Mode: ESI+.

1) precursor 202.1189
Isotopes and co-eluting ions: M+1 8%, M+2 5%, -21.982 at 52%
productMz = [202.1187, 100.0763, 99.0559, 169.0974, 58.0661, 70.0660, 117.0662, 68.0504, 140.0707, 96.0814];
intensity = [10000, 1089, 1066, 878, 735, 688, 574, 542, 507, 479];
Best ion formula, uncertain: C8H16N3O3+. Confidence 0.53. Eluted at 1140 s. Energy setting: 40.
Annotated peaks: m/z 202.1187 precursor; m/z 140.0707 C7H10NO2+ (CH6N2O lost); m/z 117.0662 C4H9N2O2+ (C4H7NO lost); m/z 100.0763 C5H10NO+; m/z 99.0559 C4H7N2O+; m/z 96.0814 C6H10N+; m/z 70.0660 C4H8N+; m/z 68.0504 C4H6N+; m/z 58.0661 C3H8N+

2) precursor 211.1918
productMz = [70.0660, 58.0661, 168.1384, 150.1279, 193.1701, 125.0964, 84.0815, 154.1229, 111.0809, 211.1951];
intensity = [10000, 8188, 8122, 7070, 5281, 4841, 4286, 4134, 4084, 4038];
Composition C11H23N4+; not identified further. Another ion of the same compound would help confirm this. Confidence 0.97. Eluted at 1141 s. Energy setting: 40.
Annotated peaks: m/z 211.1951 precursor; m/z 150.1279 C10H16N+ (CH7N3 lost); m/z 84.0815 C5H10N+; m/z 70.0660 C4H8N+; m/z 58.0661 C3H8N+

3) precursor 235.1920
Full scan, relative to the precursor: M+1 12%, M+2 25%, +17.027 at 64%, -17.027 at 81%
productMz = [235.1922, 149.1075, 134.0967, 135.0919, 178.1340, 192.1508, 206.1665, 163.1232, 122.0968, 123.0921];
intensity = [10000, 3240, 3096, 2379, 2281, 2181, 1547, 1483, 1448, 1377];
Composition C13H23N4+; not identified further. Another ion of the same compound would help confirm this. Confidence 0.97. Eluted at 1143 s. Energy setting: 40.
Annotated peaks: m/z 235.1922 precursor; m/z 206.1665 C12H20N3+ (CH3N lost); m/z 192.1508 C11H18N3+ (C2H5N lost); m/z 178.1340 C10H16N3+ (C3H7N lost); m/z 163.1232 C10H15N2+ (C3H8N2 lost); m/z 149.1075 C9H13N2+ (C4H10N2 lost); m/z 123.0921 C7H11N2+

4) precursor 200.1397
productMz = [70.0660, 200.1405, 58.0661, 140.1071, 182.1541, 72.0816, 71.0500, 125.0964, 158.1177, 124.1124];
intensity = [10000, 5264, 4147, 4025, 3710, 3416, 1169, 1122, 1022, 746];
Composition C9H18N3O2+; not identified further. Confidence 0.92. Eluted at 1143 s. Energy setting: 40.
Annotated peaks: m/z 200.1405 precursor; m/z 158.1177 C8H16NO2+ (CH2N2 lost); m/z 140.1071 C8H14NO+ (CH4N2O lost); m/z 125.0964 C8H13O+ (CH5N3O lost); m/z 124.1124 C8H14N+ (CH4N2O2 lost); m/z 72.0816 C4H10N+; m/z 71.0500 C4H7O+; m/z 70.0660 C4H8N+; m/z 58.0661 C3H8N+

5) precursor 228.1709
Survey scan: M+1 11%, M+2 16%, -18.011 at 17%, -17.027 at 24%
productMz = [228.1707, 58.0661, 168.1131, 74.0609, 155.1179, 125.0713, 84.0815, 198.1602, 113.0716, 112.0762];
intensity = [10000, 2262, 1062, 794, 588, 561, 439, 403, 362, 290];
Composition C11H22N3O2+; not identified further. Another ion of the same compound would help confirm this. Confidence 0.92. Eluted at 1144 s. Energy setting: 40.
Annotated peaks: m/z 228.1707 precursor; m/z 198.1602 C10H20N3O+ (CH2O lost); m/z 155.1179 C8H15N2O+ (C3H7NO lost); m/z 125.0713 C6H9N2O+; m/z 113.0716 C5H9N2O+; m/z 112.0762 C6H10NO+; m/z 84.0815 C5H10N+; m/z 74.0609 C3H8NO+; m/z 58.0661 C3H8N+

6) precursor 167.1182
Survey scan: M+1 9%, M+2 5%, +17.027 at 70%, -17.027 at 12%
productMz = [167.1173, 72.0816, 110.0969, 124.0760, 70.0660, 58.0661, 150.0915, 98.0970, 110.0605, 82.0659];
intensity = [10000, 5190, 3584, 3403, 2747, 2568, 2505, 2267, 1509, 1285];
Not annotated. Eluted at 1146 s. Energy setting: 40.

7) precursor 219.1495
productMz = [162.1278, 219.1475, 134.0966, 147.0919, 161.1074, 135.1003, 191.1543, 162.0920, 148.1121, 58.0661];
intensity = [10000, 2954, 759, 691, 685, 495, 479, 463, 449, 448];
Composition C13H19N2O+; not identified further. Another ion of the same compound would help confirm this. Confidence 0.93. Eluted at 1147 s. Energy setting: 40.
Annotated peaks: m/z 162.1278 C11H16N+ (C2H3NO lost); m/z 162.0920 C10H12NO+ (C3H7N lost); m/z 161.1074 C10H13N2+ (C3H6O lost); m/z 148.1121 C10H14N+ (C3H5NO lost); m/z 147.0919 C9H11N2+ (C4H8O lost); m/z 58.0661 C3H8N+

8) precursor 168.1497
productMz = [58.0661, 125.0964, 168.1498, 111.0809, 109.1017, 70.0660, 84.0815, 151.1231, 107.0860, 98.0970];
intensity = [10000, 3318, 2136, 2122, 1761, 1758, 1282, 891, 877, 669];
Composition C9H18N3+; not identified further. Confidence 0.93. Eluted at 1150 s. Energy setting: 40.
Annotated peaks: m/z 168.1498 precursor; m/z 151.1231 C9H15N2+ (NH3 lost); m/z 109.1017 C8H13+ (CH5N3 lost); m/z 107.0860 C8H11+ (CH7N3 lost); m/z 98.0970 C6H12N+ (C3H6N2 lost); m/z 84.0815 C5H10N+ (C4H8N2 lost); m/z 70.0660 C4H8N+ (C5H10N2 lost); m/z 58.0661 C3H8N+

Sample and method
Organism: Mus musculus
Instrument: Thermo Q Exactive Plus Orbitrap
Treatment: transverse aortic constriction
Genotype: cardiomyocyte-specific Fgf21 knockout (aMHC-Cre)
Method: positive ion mode, reversed phase C18
Time: 8 weeks post-surgery
Material: heart
Title: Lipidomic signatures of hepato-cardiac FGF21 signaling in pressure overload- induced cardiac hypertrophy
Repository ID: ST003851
